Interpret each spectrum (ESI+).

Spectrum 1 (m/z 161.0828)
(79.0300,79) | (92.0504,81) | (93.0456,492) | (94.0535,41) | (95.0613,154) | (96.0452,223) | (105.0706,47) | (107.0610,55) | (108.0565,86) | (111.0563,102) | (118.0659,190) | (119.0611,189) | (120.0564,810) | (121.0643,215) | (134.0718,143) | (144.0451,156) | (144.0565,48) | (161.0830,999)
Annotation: Ion formula C8H9N4+; adduct and structure open. Estimated probability 1.00. RT 0.1 min.
Peak formulas, by exact mass: 79.0300: C4H3N2+ | 92.0504: C6H6N+ | 93.0456: C5H5N2+ | 95.0613: C5H7N2+ | 107.0610: C6H7N2+ | 108.0565: C5H6N3+ | 119.0611: C7H7N2+ | 120.0564: C6H6N3+ | 121.0643: C6H7N3+• | 134.0718: C7H8N3+ | 144.0565: C8H6N3+ | 161.0830: C8H9N4+ precursor

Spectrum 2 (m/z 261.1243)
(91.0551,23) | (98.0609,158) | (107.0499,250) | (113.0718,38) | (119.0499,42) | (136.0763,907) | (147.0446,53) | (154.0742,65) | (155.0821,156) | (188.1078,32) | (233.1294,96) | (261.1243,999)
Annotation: C14H16N2O3, seen as [M+H]+. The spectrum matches cyclo(tyrosyl-prolyl), C(c1ccc(O)cc1)C1N=C(O)C2CCCN2C1=O (MSI level 2). Stereochemistry is not determined. Belongs to Organic acids and derivatives > Carboxylic acids and derivatives. RT 0.2 min.
Peak formulas, by exact mass: 98.0609: C5H8NO+ | 107.0499: C7H7O+ hydroxybenzyl | 113.0718: C5H9N2O+ | 119.0499: C8H7O+ | 136.0763: C8H10NO+ tyrosine immonium | 147.0446: C9H7O2+ | 155.0821: C7H11N2O2+ (*C1N=C(O)C2CCCN2C1=O) | 188.1078: C12H14NO+ | 233.1294: C13H17N2O2+ | 261.1243: C14H17N2O3+ precursor

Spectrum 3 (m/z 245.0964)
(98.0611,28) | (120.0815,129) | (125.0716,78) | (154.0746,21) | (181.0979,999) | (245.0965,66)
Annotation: Likely formula C10H16N2O3S ([M+H]+, ion C10H17N2O3S+). Likely class: Carboxylic acids and derivatives. Estimated probability 0.97. RT 0.2 min.
Possible structures for C10H16N2O3S [M+H]+ (probability): Cyclo(L-Pro-OMet), C[S+]([O-])CCC1NC(=O)C2CCCN2C1=O: 36% | not listed: 64%
Peak formulas, by exact mass: 120.0815: C8H10N+ | 125.0716: C6H9N2O+ | 181.0979: C9H13N2O2+ | 245.0965: C10H17N2O3S+ precursor

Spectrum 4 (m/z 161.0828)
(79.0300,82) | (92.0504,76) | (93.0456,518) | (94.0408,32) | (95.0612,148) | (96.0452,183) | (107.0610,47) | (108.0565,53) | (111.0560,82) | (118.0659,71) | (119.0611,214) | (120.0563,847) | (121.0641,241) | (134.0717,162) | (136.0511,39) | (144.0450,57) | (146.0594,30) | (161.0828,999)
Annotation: Ion formula C8H9N4+; adduct and structure open. Estimated probability 1.00. RT 0.2 min.
Peak formulas, by exact mass: 79.0300: C4H3N2+ | 92.0504: C6H6N+ | 93.0456: C5H5N2+ | 95.0612: C5H7N2+ | 107.0610: C6H7N2+ | 108.0565: C5H6N3+ | 119.0611: C7H7N2+ | 120.0563: C6H6N3+ | 121.0641: C6H7N3+• | 134.0717: C7H8N3+ | 161.0828: C8H9N4+ precursor

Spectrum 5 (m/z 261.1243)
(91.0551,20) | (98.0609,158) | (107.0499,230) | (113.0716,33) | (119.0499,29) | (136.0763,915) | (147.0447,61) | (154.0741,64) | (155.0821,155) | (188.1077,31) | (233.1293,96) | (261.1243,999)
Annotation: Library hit: cyclo(tyrosyl-prolyl); C14H16N2O3; [M+H]+; O=C1C(Cc2ccc(O)cc2)N=C(O)C2CCCN12. Isomers are not excluded. Compound class: Organic acids and derivatives > Carboxylic acids and derivatives. RT 0.3 min.
Peak formulas, by exact mass: 98.0609: C5H8NO+ | 107.0499: C7H7O+ hydroxybenzyl | 113.0716: C5H9N2O+ | 119.0499: C8H7O+ | 136.0763: C8H10NO+ tyrosine immonium | 147.0447: C9H7O2+ | 155.0821: C7H11N2O2+ (*C1N=C(O)C2CCCN2C1=O) | 188.1077: C12H14NO+ | 233.1293: C13H17N2O2+ | 261.1243: C14H17N2O3+ precursor

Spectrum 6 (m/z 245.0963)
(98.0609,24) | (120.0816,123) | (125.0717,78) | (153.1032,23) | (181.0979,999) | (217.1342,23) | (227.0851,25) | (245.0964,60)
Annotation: Likely formula C10H16N2O3S ([M+H]+, ion C10H17N2O3S+). Likely class: Carboxylic acids and derivatives. Estimated probability 0.97. RT 0.3 min.
Possible structures for C10H16N2O3S [M+H]+ (probability): Cyclo(L-Pro-OMet), C[S+]([O-])CCC1NC(=O)C2CCCN2C1=O: 36% | not listed: 64%
Peak formulas, by exact mass: 120.0816: C8H10N+ | 125.0717: C6H9N2O+ | 181.0979: C9H13N2O2+ | 245.0964: C10H17N2O3S+ precursor

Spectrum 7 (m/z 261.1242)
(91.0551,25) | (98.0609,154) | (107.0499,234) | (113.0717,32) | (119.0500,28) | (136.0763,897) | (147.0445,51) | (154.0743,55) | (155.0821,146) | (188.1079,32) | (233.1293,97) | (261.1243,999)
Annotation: cyclo(tyrosyl-prolyl), C14H16N2O3, [M+H]+, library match (level 2). SMILES O=C1C(Cc2ccc(O)cc2)N=C(O)C2CCCN12. RT 0.4 min.
Peak formulas, by exact mass: 98.0609: C5H8NO+ | 107.0499: C7H7O+ hydroxybenzyl | 113.0717: C5H9N2O+ | 119.0500: C8H7O+ | 136.0763: C8H10NO+ tyrosine immonium | 147.0445: C9H7O2+ | 155.0821: C7H11N2O2+ (*C1N=C(O)C2CCCN2C1=O) | 188.1079: C12H14NO+ | 233.1293: C13H17N2O2+ | 261.1243: C14H17N2O3+ precursor

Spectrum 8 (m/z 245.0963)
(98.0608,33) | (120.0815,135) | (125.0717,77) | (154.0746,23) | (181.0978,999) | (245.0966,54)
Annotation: Likely formula C10H16N2O3S ([M+H]+, ion C10H17N2O3S+). Likely class: Carboxylic acids and derivatives. Estimated probability 0.97. RT 0.4 min.
Possible structures for C10H16N2O3S [M+H]+ (probability): Cyclo(L-Pro-OMet), C[S+]([O-])CCC1NC(=O)C2CCCN2C1=O: 36% | not listed: 64%
Peak formulas, by exact mass: 120.0815: C8H10N+ | 125.0717: C6H9N2O+ | 181.0978: C9H13N2O2+ | 245.0966: C10H17N2O3S+ precursor

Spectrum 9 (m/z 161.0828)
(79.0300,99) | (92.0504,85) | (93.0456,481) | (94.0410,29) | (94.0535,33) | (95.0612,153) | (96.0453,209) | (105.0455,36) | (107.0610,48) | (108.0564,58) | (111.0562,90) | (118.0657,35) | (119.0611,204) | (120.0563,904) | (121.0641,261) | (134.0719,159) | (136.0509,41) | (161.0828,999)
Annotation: Ion formula C8H9N4+; adduct and structure open. Estimated probability 1.00. RT 0.5 min.
Peak formulas, by exact mass: 79.0300: C4H3N2+ | 92.0504: C6H6N+ | 93.0456: C5H5N2+ | 95.0612: C5H7N2+ | 107.0610: C6H7N2+ | 108.0564: C5H6N3+ | 119.0611: C7H7N2+ | 120.0563: C6H6N3+ | 121.0641: C6H7N3+• | 134.0719: C7H8N3+ | 161.0828: C8H9N4+ precursor

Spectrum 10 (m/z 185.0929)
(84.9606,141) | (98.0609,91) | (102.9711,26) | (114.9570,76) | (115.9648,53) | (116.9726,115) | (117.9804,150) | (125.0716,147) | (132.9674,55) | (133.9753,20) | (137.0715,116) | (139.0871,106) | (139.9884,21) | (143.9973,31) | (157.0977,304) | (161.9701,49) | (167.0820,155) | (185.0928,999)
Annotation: Ion formula C8H13N2O3+; adduct and structure open. Estimated probability 0.98. RT 0.5 min.
Peak formulas, by exact mass: 98.0609: C5H8NO+ | 125.0716: C6H9N2O+ | 137.0715: C7H9N2O+ | 139.0871: C7H11N2O+ | 157.0977: C7H13N2O2+ | 167.0820: C8H11N2O2+ | 185.0928: C8H13N2O3+ precursor

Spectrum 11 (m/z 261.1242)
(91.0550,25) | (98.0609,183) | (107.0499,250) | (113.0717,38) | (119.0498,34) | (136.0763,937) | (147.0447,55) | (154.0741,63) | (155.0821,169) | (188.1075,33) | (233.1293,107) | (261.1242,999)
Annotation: [M+H]+ of cyclo(tyrosyl-prolyl) (C14H16N2O3); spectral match. N1=C(O)C2CCCN2C(=O)C1Cc1ccc(O)cc1. RT 0.5 min.
Peak formulas, by exact mass: 98.0609: C5H8NO+ | 107.0499: C7H7O+ hydroxybenzyl | 113.0717: C5H9N2O+ | 119.0498: C8H7O+ | 136.0763: C8H10NO+ tyrosine immonium | 147.0447: C9H7O2+ | 155.0821: C7H11N2O2+ (*C1N=C(O)C2CCCN2C1=O) | 188.1075: C12H14NO+ | 233.1293: C13H17N2O2+ | 261.1242: C14H17N2O3+ precursor

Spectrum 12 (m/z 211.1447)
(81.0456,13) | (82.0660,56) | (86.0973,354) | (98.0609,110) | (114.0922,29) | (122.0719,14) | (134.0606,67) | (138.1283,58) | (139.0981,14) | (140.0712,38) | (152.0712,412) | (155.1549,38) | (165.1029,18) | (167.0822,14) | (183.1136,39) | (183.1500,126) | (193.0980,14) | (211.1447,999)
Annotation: Ion formula C11H19N2O2+; adduct and structure open. Estimated probability 1.00. RT 0.5 min.
Peak formulas, by exact mass: 82.0660: C5H8N+ | 86.0973: C5H12N+ | 98.0609: C5H8NO+ | 114.0922: C6H12NO+ | 134.0606: C8H8NO+ | 138.1283: C9H16N+ | 140.0712: C7H10NO2+ | 152.0712: C8H10NO2+ | 155.1549: C9H19N2+ | 165.1029: C9H13N2O+ | 183.1136: C9H15N2O2+ | 183.1500: C10H19N2O+ | 211.1447: C11H19N2O2+ precursor

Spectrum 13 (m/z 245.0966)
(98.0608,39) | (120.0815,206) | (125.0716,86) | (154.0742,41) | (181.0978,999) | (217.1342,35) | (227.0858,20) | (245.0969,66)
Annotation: Likely formula C10H16N2O3S ([M+H]+, ion C10H17N2O3S+). Likely class: Carboxylic acids and derivatives. Estimated probability 0.96. RT 0.5 min.
Possible structures for C10H16N2O3S [M+H]+ (probability): Cyclo(L-Pro-OMet), C[S+]([O-])CCC1NC(=O)C2CCCN2C1=O: 36% | not listed: 64%
Peak formulas, by exact mass: 120.0815: C8H10N+ | 125.0716: C6H9N2O+ | 181.0978: C9H13N2O2+ | 245.0969: C10H17N2O3S+ precursor

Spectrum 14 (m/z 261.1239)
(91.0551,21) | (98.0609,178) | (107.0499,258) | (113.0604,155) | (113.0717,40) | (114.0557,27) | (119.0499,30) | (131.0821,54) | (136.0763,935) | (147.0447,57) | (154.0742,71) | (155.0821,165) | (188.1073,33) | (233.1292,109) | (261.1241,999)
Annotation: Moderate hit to cyclo(tyrosyl-prolyl), c1cc(O)ccc1CC1N=C(O)C2CCCN2C1=O; C14H16N2O3 as [M+H]+. The formula is firmer than the structure. Class: Carboxylic acids and derivatives. RT 0.6 min.
Peak formulas, by exact mass: 98.0609: C5H8NO+ | 107.0499: C7H7O+ | 113.0717: C5H9N2O+ | 119.0499: C8H7O+ | 136.0763: C8H10NO+ | 147.0447: C9H7O2+ | 155.0821: C7H11N2O2+ | 188.1073: C12H14NO+ | 233.1292: C13H17N2O2+ | 261.1241: C14H17N2O3+ precursor

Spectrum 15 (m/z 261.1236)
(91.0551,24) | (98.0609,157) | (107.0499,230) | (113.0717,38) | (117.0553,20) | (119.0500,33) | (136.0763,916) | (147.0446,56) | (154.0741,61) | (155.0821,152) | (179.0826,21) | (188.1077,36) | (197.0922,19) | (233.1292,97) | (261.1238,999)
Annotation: Tentative: cyclo(tyrosyl-prolyl) (C14H16N2O3, [M+H]+), O=C1C(Cc2ccc(O)cc2)N=C(O)C2CCCN12, or a close isomer. (Organic acids and derivatives > Carboxylic acids and derivatives). RT 0.8 min.
Peak formulas, by exact mass: 98.0609: C5H8NO+ | 107.0499: C7H7O+ | 113.0717: C5H9N2O+ | 119.0500: C8H7O+ | 136.0763: C8H10NO+ | 147.0446: C9H7O2+ | 155.0821: C7H11N2O2+ | 188.1077: C12H14NO+ | 233.1292: C13H17N2O2+ | 261.1238: C14H17N2O3+ precursor

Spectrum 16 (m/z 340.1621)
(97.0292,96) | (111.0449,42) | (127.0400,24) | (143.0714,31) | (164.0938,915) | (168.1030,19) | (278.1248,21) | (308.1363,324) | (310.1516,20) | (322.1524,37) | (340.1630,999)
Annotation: Likely formula C14H21N5O5 ([M+H]+, ion C14H22N5O5+). Estimated probability 0.92. RT 0.9 min.
Peak formulas, by exact mass: 97.0292: C5H5O2+ | 111.0449: C6H7O2+ | 164.0938: C7H10N5+ | 308.1363: C13H18N5O4+ | 322.1524: C14H20N5O4+ | 340.1630: C14H22N5O5+ precursor

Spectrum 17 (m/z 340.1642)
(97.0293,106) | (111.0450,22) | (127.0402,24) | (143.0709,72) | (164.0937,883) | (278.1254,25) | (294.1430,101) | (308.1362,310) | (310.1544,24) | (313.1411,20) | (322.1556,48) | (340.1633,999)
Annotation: Likely formula C14H21N5O5 ([M+H]+, ion C14H22N5O5+). Estimated probability 0.91. RT 0.9 min.
Peak formulas, by exact mass: 97.0293: C5H5O2+ | 143.0709: C7H11O3+ | 164.0937: C7H10N5+ | 308.1362: C13H18N5O4+ | 340.1633: C14H22N5O5+ precursor

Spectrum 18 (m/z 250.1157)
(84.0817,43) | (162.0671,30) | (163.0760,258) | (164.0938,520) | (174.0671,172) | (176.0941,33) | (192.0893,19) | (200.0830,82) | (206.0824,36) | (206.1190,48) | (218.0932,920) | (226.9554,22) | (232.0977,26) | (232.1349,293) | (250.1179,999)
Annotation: No annotation. RT 0.9 min.

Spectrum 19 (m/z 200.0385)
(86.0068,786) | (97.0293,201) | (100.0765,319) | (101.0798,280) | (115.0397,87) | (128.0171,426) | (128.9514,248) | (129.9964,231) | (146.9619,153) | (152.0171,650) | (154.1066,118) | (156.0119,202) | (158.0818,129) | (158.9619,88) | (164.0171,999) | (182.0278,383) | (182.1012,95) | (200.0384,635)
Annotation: Ion formula C8H10NO3S+; adduct and structure open. Estimated probability 1.00. RT 1.0 min.
Peak formulas, by exact mass: 86.0068: C3H4NS+ | 97.0293: C5H5O2+ | 100.0765: C5H10NO+ | 115.0397: C5H7O3+ | 128.0171: C5H6NOS+ | 129.9964: C4H4NO2S+ | 152.0171: C7H6NOS+ | 156.0119: C6H6NO2S+ | 164.0171: C8H6NOS+ | 182.0278: C8H8NO2S+ | 200.0384: C8H10NO3S+ precursor

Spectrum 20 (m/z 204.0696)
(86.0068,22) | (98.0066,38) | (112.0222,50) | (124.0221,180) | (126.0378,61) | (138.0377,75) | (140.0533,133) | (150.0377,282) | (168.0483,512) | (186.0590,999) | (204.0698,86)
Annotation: Tentative composition C8H14NO3S+. Estimated probability 0.51. RT 1.0 min.
Peak formulas, by exact mass: 112.0222: C5H6NS+ | 124.0221: C6H6NS+ | 126.0378: C6H8NS+ | 138.0377: C7H8NS+ | 140.0533: C7H10NS+ | 150.0377: C8H8NS+ | 168.0483: C8H10NOS+ | 186.0590: C8H12NO2S+ | 204.0698: C8H14NO3S+ precursor

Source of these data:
Organism or sample type: Epicoccum nigrum
Mass spectrometer: Q Exactive
Preparation in this study: Crude extracts of 1 L cultures grown for 1 week; analysed on a Q Exactive mass spectrometer.
Run details: material: crude extract of culture; time: 1 week; setting: dark; strain: cf0051
Dataset: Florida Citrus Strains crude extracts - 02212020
